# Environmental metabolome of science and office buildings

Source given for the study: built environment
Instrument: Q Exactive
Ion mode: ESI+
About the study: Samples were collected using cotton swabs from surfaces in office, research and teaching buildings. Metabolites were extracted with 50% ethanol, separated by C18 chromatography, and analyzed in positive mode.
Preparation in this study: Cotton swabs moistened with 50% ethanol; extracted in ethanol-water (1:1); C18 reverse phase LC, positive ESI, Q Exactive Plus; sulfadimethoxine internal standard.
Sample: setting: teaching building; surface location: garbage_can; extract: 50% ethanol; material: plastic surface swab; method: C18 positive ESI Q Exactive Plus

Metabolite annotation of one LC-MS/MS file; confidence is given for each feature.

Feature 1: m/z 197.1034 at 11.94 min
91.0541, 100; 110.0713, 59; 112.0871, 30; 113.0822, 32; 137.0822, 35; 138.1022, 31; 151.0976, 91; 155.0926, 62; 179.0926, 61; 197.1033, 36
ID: Ion formula C8H13N4O2+; adduct and structure open. (p = 0.97).
Fragment ions: 197.1033 C8H13N4O2+ (precursor) | 179.0926 C8H11N4O+ (loss of H2O) | 155.0926 C6H11N4O+ (loss of C2H2O) | 151.0976 C7H11N4+ (loss of CH2O2) | 138.1022 C7H12N3+ (loss of CHNO2) | 137.0822 C6H9N4+ (loss of C2H4O2) | 113.0822 C4H9N4+ (loss of C4H4O2) | 112.0871 C5H10N3+ (loss of C3H3NO2) | 110.0713 C5H8N3+ (loss of C3H5NO2)

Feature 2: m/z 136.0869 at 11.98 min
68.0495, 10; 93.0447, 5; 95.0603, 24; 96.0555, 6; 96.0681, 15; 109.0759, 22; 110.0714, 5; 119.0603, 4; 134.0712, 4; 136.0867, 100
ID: Ion formula C7H10N3+; adduct and structure open. (p = 1.00).
Fragment ions: 136.0867 C7H10N3+ (precursor) | 119.0603 C7H7N2+ (loss of NH3) | 110.0714 C5H8N3+ (loss of C2H2) | 109.0759 C6H9N2+ (loss of HCN) | 96.0555 C4H6N3+ (loss of C3H4) | 95.0603 C5H7N2+ (loss of C2H3N) | 93.0447 C5H5N2+ (loss of C2H5N) | 68.0495 C4H6N+ (loss of C3H4N2)

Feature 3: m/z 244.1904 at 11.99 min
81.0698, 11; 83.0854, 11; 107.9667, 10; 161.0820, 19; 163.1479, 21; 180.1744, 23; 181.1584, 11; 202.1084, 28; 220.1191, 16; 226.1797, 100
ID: Likely formula C13H25NO3 ([M+H]+, ion C13H26NO3+). (p = 0.89).
Fragment ions: 226.1797 C13H24NO2+ (loss of H2O) | 181.1584 C12H21O+ (loss of CH5NO2) | 180.1744 C12H22N+ (loss of CH2O2 + H2O) | 163.1479 C12H19+ (loss of CH7NO3) | 83.0854 C6H11+ | 81.0698 C6H9+
Chance of each structure for C13H25NO3 [M+H]+: 13-amino-13-oxotridecanoic acid, NC(=O)CCCCCCCCCCCC(=O)O (in silico) 13% | 12-formamidododecanoic acid, O=CNCCCCCCCCCCCC(=O)O 3% | other 84%
